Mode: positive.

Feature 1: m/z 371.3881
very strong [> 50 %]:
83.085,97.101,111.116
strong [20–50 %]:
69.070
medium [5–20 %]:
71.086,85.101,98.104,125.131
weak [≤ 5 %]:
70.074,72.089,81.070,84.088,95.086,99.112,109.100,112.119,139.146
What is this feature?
C24H51O2+; most likely C24H50O2 as [M+H]+. No structure assigned. Likely class: Fatty Acyls. Eluted at 9.9 min.
Possible structures for C24H50O2 [M+H]+ (probability): tetracosane-1,14-diol, CCCCCCCCCCC(O)CCCCCCCCCCCCCO 0.12 | tetracosane-1,15-diol, CCCCCCCCCC(O)CCCCCCCCCCCCCCO 0.09 | tetracosane-1,12-diol, CCCCCCCCCCCCC(O)CCCCCCCCCCCO 0.08 | 1,24-Tetracosanediol, OCCCCCCCCCCCCCCCCCCCCCCCCO 0.05 | CCCCCCCCCCCC(O)CCCCCCCCCCCCO (in silico) 0.04 | other 0.62
Peak assignments: 125.131 C9H17+ | 111.116 C8H15+ | 97.101 C7H13+ | 85.101 C6H13+ | 83.085 C6H11+ | 71.086 C5H11+ | 69.070 C5H9+

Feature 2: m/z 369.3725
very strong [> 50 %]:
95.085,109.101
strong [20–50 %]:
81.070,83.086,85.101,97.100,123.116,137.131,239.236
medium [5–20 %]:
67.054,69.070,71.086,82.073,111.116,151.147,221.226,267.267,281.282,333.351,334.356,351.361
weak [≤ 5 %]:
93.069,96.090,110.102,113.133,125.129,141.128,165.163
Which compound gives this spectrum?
C24H49O2+; most likely C24H48O2 as [M+H]+. No structure assigned. Likely class: Fatty Acyls. Eluted at 10.0 min.
Peak assignments: 351.361 C24H47O+ (loss of H2O) | 333.351 C24H45+ (loss of 2 H2O) | 281.282 C19H37O+ (loss of C5H12O) | 267.267 C18H35O+ | 239.236 C16H31O+ | 151.147 C11H19+ | 137.131 C10H17+ | 123.116 C9H15+ | 111.116 C8H15+ | 109.101 C8H13+ | 97.100 C7H13+ | 95.085 C7H11+ | 85.101 C6H13+ | 83.086 C6H11+ | 81.070 C6H9+ | 71.086 C5H11+ | 69.070 C5H9+ | 67.054 C5H7+

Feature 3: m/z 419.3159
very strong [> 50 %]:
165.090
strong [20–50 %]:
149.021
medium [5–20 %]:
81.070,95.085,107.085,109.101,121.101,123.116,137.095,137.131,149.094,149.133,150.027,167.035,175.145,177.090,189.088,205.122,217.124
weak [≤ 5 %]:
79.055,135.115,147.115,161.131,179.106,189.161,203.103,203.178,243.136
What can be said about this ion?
C26H43O4+; most likely C26H42O4 as [M+H]+. No structure assigned. Likely class: Prenol lipids. Eluted at 10.1 min.
Possible structures for C26H42O4 [M+H]+ (probability): 11'-Carboxy-alpha-chromanol, Cc1c(C)c2c(c(C)c1O)CCC(C)(CCCC(C)CCCC(C)CCC(=O)O)O2 0.50 | CCCCCCOCCCCCCC(=O)C1(C)CCc2c(C)c(O)c(C)c(C)c2O1 0.03 | other 0.47
Peak assignments: 205.122 C13H17O2+ | 203.178 C15H23+ | 203.103 C13H15O2+ | 189.088 C12H13O2+ | 179.106 C11H15O2+ | 177.090 C11H13O2+ | 175.145 C13H19+ | 165.090 C10H13O2+ | 149.133 C11H17+ | 149.094 C10H13O+ | 149.021 C8H5O3+ | 147.115 C11H15+ | 137.131 C10H17+ | 137.095 C9H13O+ | 135.115 C10H15+ | 123.116 C9H15+ | 121.101 C9H13+ | 109.101 C8H13+ | 107.085 C8H11+ | 95.085 C7H11+ | 81.070 C6H9+ | 79.055 C6H7+

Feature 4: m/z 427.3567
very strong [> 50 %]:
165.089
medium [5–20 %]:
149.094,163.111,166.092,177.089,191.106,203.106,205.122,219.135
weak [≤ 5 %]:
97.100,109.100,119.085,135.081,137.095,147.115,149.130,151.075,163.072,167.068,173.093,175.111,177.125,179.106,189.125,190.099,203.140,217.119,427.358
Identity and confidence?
Composition C29H47O2+; not identified further. Likely class: Prenol lipids. Eluted at 10.2 min.
Possible structures for C29H46O2 [M+H]+ (probability): CC(C)=CCCC(C)=CCCC(C)CCCC1(C)CCc2c(C)c(O)c(C)c(C)c2O1 0.48 | other 0.52
Peak assignments: 427.358 C29H47O2+ (precursor) | 219.135 C14H19O2+ | 205.122 C13H17O2+ | 203.106 C13H15O2+ | 191.106 C12H15O2+ | 177.089 C11H13O2+ | 165.089 C10H13O2+ | 163.111 C11H15O+ | 149.094 C10H13O+

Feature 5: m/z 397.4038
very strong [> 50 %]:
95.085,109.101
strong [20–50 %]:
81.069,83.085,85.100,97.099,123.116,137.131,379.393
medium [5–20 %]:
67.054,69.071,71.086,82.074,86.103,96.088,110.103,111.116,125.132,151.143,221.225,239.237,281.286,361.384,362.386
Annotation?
Composition C26H53O2+; not identified further. Likely class: Fatty Acyls. Eluted at 10.5 min.
Peak assignments: 379.393 C26H51O+ (loss of H2O) | 361.384 C26H49+ (loss of 2 H2O) | 239.237 C16H31O+ | 137.131 C10H17+ | 125.132 C9H17+ | 123.116 C9H15+ | 111.116 C8H15+ | 109.101 C8H13+ | 97.099 C7H13+ | 95.085 C7H11+ | 85.100 C6H13+ | 83.085 C6H11+ | 81.069 C6H9+ | 71.086 C5H11+ | 69.071 C5H9+ | 67.054 C5H7+

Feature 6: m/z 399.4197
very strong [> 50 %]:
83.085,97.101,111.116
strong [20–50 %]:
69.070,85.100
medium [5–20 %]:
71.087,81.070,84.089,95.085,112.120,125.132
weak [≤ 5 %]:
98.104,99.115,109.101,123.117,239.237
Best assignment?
C26H55O2+; most likely C26H54O2 as [M+H]+. No structure assigned. Likely class: Fatty Acyls. Eluted at 10.5 min.
Possible structures for C26H54O2 [M+H]+ (probability): hexacosane-1,14-diol, CCCCCCCCCCCCC(O)CCCCCCCCCCCCCO 0.07 | hexacosane-1,13-diol, CCCCCCCCCCCCCC(O)CCCCCCCCCCCCO 0.06 | CCCCCCCCCCCCCCC(O)CCCCCCCCCCCO 0.05 | hexacosane-1,16-diol, CCCCCCCCCCC(O)CCCCCCCCCCCCCCCO 0.04 | 1,26-Hexacosanediol, OCCCCCCCCCCCCCCCCCCCCCCCCCCO 0.04 | other 0.74
Peak assignments: 125.132 C9H17+ | 111.116 C8H15+ | 97.101 C7H13+ | 95.085 C7H11+ | 85.100 C6H13+ | 83.085 C6H11+ | 81.070 C6H9+ | 69.070 C5H9+

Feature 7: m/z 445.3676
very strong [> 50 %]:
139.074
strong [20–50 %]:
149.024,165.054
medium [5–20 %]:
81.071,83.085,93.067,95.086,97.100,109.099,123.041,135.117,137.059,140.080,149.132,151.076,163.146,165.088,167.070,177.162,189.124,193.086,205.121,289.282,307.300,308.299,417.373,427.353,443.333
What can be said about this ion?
Composition C29H49O3+; not identified further. Eluted at 10.6 min.
Possible structures for C29H48O3 [M+H]+ (probability): Cc1c(C)c2c(c(C=O)c1O)CCC(C)(CCCC(C)CCCC(C)CCCC(C)C)O2 0.08 | CC(=CCC1=C(C)C(=O)C2(C)OC2(C)C1=O)CCCC(C)CCCC(C)CCCC(C)C 0.04 | other 0.88
Peak assignments: 427.353 C29H47O2+ (loss of H2O) | 417.373 C28H49O2+ (loss of CO) | 307.300 C21H39O+ | 205.121 C13H17O2+ | 193.086 C11H13O3+ | 177.162 C13H21+ | 167.070 C9H11O3+ | 165.088 C10H13O2+ | 165.054 C9H9O3+ | 163.146 C12H19+ | 149.132 C11H17+ | 149.024 C8H5O3+ | 139.074 C8H11O2+ | 137.059 C8H9O2+ | 135.117 C10H15+ | 109.099 C8H13+ | 97.100 C7H13+ | 95.086 C7H11+ | 83.085 C6H11+

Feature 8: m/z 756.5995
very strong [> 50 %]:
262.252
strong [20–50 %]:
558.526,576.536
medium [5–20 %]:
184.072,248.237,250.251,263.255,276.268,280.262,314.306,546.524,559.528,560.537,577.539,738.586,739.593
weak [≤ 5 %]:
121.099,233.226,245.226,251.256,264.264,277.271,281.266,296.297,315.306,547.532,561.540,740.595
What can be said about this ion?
C43H82NO9+; most likely C43H81NO9 as [M+H]+. No structure assigned. Likely class: Sphingolipids. Eluted at 10.7 min.
Peak assignments: 738.586 C43H80NO8+ (loss of H2O) | 576.536 C37H70NO3+ | 560.537 C37H70NO2+ | 558.526 C37H68NO2+ | 546.524 C36H68NO2+ | 314.306 C19H40NO2+ | 280.262 C18H34NO+ | 276.268 C19H34N+ | 262.252 C18H32N+ | 250.251 C17H32N+ | 248.237 C17H30N+ | 245.226 C18H29+ | 233.226 C17H29+

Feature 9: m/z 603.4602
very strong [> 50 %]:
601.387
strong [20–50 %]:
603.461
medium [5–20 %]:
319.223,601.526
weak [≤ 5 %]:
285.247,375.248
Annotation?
No annotation. Eluted at 10.7 min.

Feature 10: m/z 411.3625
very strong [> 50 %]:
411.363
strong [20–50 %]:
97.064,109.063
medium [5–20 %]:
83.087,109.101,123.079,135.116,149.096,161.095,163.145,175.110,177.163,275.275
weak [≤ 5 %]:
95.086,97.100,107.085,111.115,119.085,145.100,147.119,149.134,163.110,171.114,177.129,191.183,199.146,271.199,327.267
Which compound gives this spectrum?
C29H47O+; most likely C29H46O as [M+H]+. No structure assigned. Likely class: Steroids and steroid derivatives. Eluted at 11.1 min.
Possible structures for C29H46O [M+H]+ (probability): Stigmasta-4,22-dien-3-one, CCC(C=CC(C)C1CCC2C3CCC4=CC(=O)CCC4(C)C3CCC12C)C(C)C 0.21 | C=C(CCC(C)C1CCC2C3CCC4=CC(=O)CCC4(C)C3CCC12C)C(C)CC 0.03 | other 0.76
Peak assignments: 411.363 C29H47O+ (precursor) | 327.267 C23H35O+ (loss of C6H12) | 275.275 C20H35+ | 199.146 C15H19+ | 177.163 C13H21+ | 175.110 C12H15O+ | 171.114 C13H15+ | 163.110 C11H15O+ | 161.095 C11H13O+ | 149.096 C10H13O+ | 145.100 C11H13+ | 135.116 C10H15+ | 123.079 C8H11O+ | 119.085 C9H11+ | 111.115 C8H15+ | 109.101 C8H13+ | 109.063 C7H9O+ | 107.085 C8H11+ | 97.100 C7H13+ | 97.064 C6H9O+ | 95.086 C7H11+ | 83.087 C6H11+

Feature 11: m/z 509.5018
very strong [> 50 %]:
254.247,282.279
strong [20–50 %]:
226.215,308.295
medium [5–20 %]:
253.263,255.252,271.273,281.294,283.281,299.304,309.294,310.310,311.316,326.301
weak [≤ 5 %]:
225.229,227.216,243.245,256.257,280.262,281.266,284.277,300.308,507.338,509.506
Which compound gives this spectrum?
C32H65N2O2+; most likely C32H64N2O2 as [M+H]+. No structure assigned. Likely class: Fatty Acyls. Eluted at 11.2 min.
Possible structures for C32H64N2O2 [M+H]+ (probability): N-[2-(tetradecanoylamino)ethyl]hexadecanamide, CCCCCCCCCCCCCCCC(=O)NCCNC(=O)CCCCCCCCCCCCC 0.50 | other 0.50
Peak assignments: 509.506 C32H65N2O2+ (precursor) | 326.301 C20H40NO2+ | 310.310 C20H40NO+ | 308.295 C20H38NO+ | 299.304 C18H39N2O+ | 282.279 C18H36NO+ | 281.294 C18H37N2+ | 271.273 C16H35N2O+ | 254.247 C16H32NO+ | 253.263 C16H33N2+ | 226.215 C14H28NO+

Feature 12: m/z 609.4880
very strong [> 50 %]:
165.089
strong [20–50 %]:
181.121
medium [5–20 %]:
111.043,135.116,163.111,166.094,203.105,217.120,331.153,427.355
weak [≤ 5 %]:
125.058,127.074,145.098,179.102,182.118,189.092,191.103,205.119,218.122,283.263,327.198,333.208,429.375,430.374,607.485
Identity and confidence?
Composition C40H65O4+; not identified further. Eluted at 11.3 min.
Peak assignments: 427.355 C29H47O2+ | 333.208 C20H29O4+ | 283.263 C18H35O2+ | 217.120 C14H17O2+ | 205.119 C13H17O2+ | 203.105 C13H15O2+ | 189.092 C12H13O2+ | 181.121 C11H17O2+ | 165.089 C10H13O2+ | 163.111 C11H15O+ | 135.116 C10H15+ | 111.043 C6H7O2+

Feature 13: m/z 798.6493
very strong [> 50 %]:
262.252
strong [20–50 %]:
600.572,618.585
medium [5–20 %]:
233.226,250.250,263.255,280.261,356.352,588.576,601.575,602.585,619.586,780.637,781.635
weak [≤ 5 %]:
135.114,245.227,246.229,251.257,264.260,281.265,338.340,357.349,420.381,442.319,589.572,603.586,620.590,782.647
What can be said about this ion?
C46H88NO9+; most likely C46H87NO9 as [M+H]+. No structure assigned. Likely class: Sphingolipids. Eluted at 11.7 min.
Peak assignments: 780.637 C46H86NO8+ (loss of H2O) | 618.585 C40H76NO3+ | 602.585 C40H76NO2+ | 600.572 C40H74NO2+ | 356.352 C22H46NO2+ | 280.261 C18H34NO+ | 262.252 C18H32N+ | 250.250 C17H32N+ | 245.227 C18H29+ | 233.226 C17H29+

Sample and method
Source given for the study: food metagenome
MS platform: maXis
This injection: material: husk of betel nut; method: dilution 1x
Data set: GFOP - subsets - Qemistree
Repository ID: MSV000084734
